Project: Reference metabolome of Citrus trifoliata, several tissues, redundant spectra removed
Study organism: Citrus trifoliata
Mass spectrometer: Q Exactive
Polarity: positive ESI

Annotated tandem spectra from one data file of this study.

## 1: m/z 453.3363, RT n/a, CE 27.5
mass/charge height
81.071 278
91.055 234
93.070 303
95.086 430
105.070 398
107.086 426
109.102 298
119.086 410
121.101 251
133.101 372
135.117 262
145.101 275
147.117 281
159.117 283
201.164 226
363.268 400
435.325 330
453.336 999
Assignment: Composition C30H45O3+; not identified further. Class: Prenol lipids. (p = 1.00).
Peak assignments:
453.336 C30H45O3+ precursor
435.325 C30H43O2+ (H2O lost)
363.268 C26H35O+ (C4H10O2 lost)
201.164 C15H21+
159.117 C12H15+
147.117 C11H15+
145.101 C11H13+
135.117 C10H15+
133.101 C10H13+
121.101 C9H13+
119.086 C9H11+
109.102 C8H13+
107.086 C8H11+
105.070 C8H9+
95.086 C7H11+
93.070 C7H9+
91.055 C7H7+
81.071 C6H9+

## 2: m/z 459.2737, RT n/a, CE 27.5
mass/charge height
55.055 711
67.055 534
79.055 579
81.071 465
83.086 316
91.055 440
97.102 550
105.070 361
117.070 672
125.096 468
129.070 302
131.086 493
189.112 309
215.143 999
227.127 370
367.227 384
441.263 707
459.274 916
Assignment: Composition C27H39O6+; not identified further. (p = 0.95).
Peak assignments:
459.274 C27H39O6+ precursor
441.263 C27H37O5+ (H2O lost)
367.227 C24H31O3+ (C3H8O3 lost)
227.127 C12H19O4+
215.143 C15H19O+
189.112 C9H17O4+
131.086 C10H11+
129.070 C10H9+
125.096 C8H13O+
117.070 C9H9+
105.070 C8H9+
97.102 C7H13+
91.055 C7H7+
83.086 C6H11+
81.071 C6H9+
79.055 C6H7+
67.055 C5H7+
55.055 C4H7+

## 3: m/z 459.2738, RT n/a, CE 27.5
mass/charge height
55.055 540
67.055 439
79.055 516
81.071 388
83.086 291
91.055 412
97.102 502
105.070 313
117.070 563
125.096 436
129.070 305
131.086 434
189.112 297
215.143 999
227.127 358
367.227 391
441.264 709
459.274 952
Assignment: Composition C27H39O6+; not identified further. (p = 0.95).
Peak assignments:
459.274 C27H39O6+ precursor
441.264 C27H37O5+ (H2O lost)
367.227 C24H31O3+ (C3H8O3 lost)
227.127 C12H19O4+
215.143 C15H19O+
189.112 C9H17O4+
131.086 C10H11+
129.070 C10H9+
125.096 C8H13O+
117.070 C9H9+
105.070 C8H9+
97.102 C7H13+
91.055 C7H7+
83.086 C6H11+
81.071 C6H9+
79.055 C6H7+
67.055 C5H7+
55.055 C4H7+

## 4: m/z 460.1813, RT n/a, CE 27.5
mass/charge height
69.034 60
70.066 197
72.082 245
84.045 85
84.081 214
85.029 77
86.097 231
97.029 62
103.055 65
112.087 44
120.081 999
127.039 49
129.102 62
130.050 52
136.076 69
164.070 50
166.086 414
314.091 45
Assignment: Ion C20H30NO11+, likely [M+H]+ of C20H29NO11; structure open. (p = 0.96).
Peak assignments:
166.086 C9H12NO2+
164.070 C9H10NO2+
136.076 C8H10NO+
130.050 C5H8NO3+
127.039 C6H7O3+
120.081 C8H10N+
103.055 C8H7+
97.029 C5H5O2+
86.097 C5H12N+
85.029 C4H5O2+
84.081 C5H10N+
84.045 C4H6NO+
72.082 C4H10N+
70.066 C4H8N+
69.034 C4H5O+

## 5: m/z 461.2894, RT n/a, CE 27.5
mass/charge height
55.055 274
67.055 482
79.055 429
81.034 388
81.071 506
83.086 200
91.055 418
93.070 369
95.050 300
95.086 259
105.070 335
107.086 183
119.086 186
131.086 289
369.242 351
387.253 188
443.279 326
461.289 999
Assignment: Composition C27H41O6+; not identified further. (p = 0.97).
Peak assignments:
461.289 C27H41O6+ precursor
443.279 C27H39O5+ (H2O lost)
387.253 C24H35O4+ (C3H6O2 lost)
369.242 C24H33O3+ (C3H8O3 lost)
131.086 C10H11+
119.086 C9H11+
107.086 C8H11+
105.070 C8H9+
95.086 C7H11+
95.050 C6H7O+
93.070 C7H9+
91.055 C7H7+
83.086 C6H11+
81.071 C6H9+
81.034 C5H5O+
79.055 C6H7+
67.055 C5H7+
55.055 C4H7+

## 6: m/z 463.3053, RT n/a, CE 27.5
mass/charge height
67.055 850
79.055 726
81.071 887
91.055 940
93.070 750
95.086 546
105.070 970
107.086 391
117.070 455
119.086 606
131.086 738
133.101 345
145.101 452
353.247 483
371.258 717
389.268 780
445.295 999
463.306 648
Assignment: Composition C27H43O6+; not identified further. (p = 0.93).
Peak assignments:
463.306 C27H43O6+ precursor
445.295 C27H41O5+ (H2O lost)
389.268 C24H37O4+ (C3H6O2 lost)
371.258 C24H35O3+ (C3H8O3 lost)
145.101 C11H13+
133.101 C10H13+
131.086 C10H11+
119.086 C9H11+
117.070 C9H9+
107.086 C8H11+
105.070 C8H9+
95.086 C7H11+
93.070 C7H9+
91.055 C7H7+
81.071 C6H9+
79.055 C6H7+
67.055 C5H7+

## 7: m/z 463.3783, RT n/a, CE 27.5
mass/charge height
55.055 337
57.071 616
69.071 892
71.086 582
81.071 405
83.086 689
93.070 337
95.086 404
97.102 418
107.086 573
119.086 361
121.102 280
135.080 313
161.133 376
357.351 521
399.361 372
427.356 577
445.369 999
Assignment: Composition C29H51O4+; not identified further. (p = 1.00).
Chance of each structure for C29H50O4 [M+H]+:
0.11 Alpha-Tocospiro A, CC(=O)C1(O)C(C)=C(C)C(=O)C12CCC(C)(CCCC(C)CCCC(C)CCCC(C)C)O2
0.07 CC1=C2CCC(C)(CCCC(C)CCCC(C)CCCC(C)C)OC23OC3(C)C(C)(O)C1=O
0.04 CC1=C(CCC(C)(O)CCCC(C)CCCC(C)CCCC(C)C)C(=O)C2(C)OC2(C)C1=O
0.04 CC1=C(C)C(=O)C2(CCC(C)(O)CCCC(C)CCCC(C)CCCC(C)C)OC2(C)C1=O
0.74 not listed
Peak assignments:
445.369 C29H49O3+ (H2O lost)
357.351 C26H45+
161.133 C12H17+
135.080 C9H11O+
121.102 C9H13+
119.086 C9H11+
107.086 C8H11+
97.102 C7H13+
95.086 C7H11+
93.070 C7H9+
83.086 C6H11+
81.071 C6H9+
71.086 C5H11+
69.071 C5H9+
57.071 C4H9+
55.055 C4H7+

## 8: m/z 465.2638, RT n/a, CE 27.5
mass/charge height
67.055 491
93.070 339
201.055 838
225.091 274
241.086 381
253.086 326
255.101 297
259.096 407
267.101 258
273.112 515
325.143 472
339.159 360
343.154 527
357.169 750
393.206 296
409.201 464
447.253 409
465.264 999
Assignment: Best ion formula, uncertain: C29H37O5+. (p = 0.63).
Peak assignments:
465.264 C29H37O5+ precursor
447.253 C29H35O4+ (H2O lost)
409.201 C25H29O5+ (C4H8 lost)
393.206 C25H29O4+ (C4H8O lost)
357.169 C21H25O5+
343.154 C20H23O5+
339.159 C21H23O4+
325.143 C20H21O4+
273.112 C16H17O4+
267.101 C17H15O3+
259.096 C15H15O4+
255.101 C16H15O3+
253.086 C16H13O3+
241.086 C15H13O3+
225.091 C15H13O2+
201.055 C12H9O3+
93.070 C7H9+
67.055 C5H7+

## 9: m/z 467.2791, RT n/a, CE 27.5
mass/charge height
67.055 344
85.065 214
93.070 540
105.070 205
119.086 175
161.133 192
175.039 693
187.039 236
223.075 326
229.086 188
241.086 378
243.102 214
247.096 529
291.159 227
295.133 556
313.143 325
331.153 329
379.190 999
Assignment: Best ion formula, uncertain: C29H39O5+. (p = 0.78).
Peak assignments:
379.190 C24H27O4+ (C5H12O lost)
313.143 C19H21O4+
295.133 C19H19O3+
291.159 C17H23O4+
247.096 C14H15O4+
243.102 C15H15O3+
241.086 C15H13O3+
229.086 C14H13O3+
223.075 C15H11O2+
187.039 C11H7O3+
175.039 C10H7O3+
161.133 C12H17+
119.086 C9H11+
105.070 C8H9+
93.070 C7H9+
85.065 C5H9O+
67.055 C5H7+

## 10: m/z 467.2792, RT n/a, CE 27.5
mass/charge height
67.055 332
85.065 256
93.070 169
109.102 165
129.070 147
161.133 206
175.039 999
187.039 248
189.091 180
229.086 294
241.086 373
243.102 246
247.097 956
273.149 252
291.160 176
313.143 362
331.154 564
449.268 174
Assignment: Best ion formula, uncertain: C29H39O5+. (p = 0.78).
Peak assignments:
449.268 C29H37O4+ (H2O lost)
331.154 C19H23O5+
313.143 C19H21O4+
291.160 C17H23O4+
273.149 C17H21O3+
247.097 C14H15O4+
243.102 C15H15O3+
241.086 C15H13O3+
229.086 C14H13O3+
189.091 C12H13O2+
187.039 C11H7O3+
175.039 C10H7O3+
161.133 C12H17+
129.070 C10H9+
109.102 C8H13+
93.070 C7H9+
85.065 C5H9O+
67.055 C5H7+

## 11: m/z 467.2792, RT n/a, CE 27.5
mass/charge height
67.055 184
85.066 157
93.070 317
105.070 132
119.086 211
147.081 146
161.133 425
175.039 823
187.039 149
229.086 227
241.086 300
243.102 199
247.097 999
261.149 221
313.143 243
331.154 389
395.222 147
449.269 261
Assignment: Best ion formula, uncertain: C29H39O5+. (p = 0.78).
Peak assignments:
449.269 C29H37O4+ (H2O lost)
395.222 C25H31O4+ (C4H8O lost)
331.154 C19H23O5+
313.143 C19H21O4+
261.149 C16H21O3+
247.097 C14H15O4+
243.102 C15H15O3+
241.086 C15H13O3+
229.086 C14H13O3+
187.039 C11H7O3+
175.039 C10H7O3+
161.133 C12H17+
147.081 C10H11O+
119.086 C9H11+
105.070 C8H9+
93.070 C7H9+
85.066 C5H9O+
67.055 C5H7+

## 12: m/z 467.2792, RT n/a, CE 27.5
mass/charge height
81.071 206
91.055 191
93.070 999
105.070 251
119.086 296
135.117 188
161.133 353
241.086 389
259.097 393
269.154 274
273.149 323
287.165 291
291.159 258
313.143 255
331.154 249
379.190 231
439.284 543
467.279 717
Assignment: Composition C29H39O5+; not identified further. (p = 0.94).
Peak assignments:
467.279 C29H39O5+ precursor
439.284 C28H39O4+ (CO lost)
331.154 C19H23O5+
313.143 C19H21O4+
291.159 C17H23O4+
287.165 C18H23O3+
273.149 C17H21O3+
269.154 C18H21O2+
259.097 C15H15O4+
241.086 C15H13O3+
161.133 C12H17+
135.117 C10H15+
119.086 C9H11+
105.070 C8H9+
93.070 C7H9+
91.055 C7H7+
81.071 C6H9+
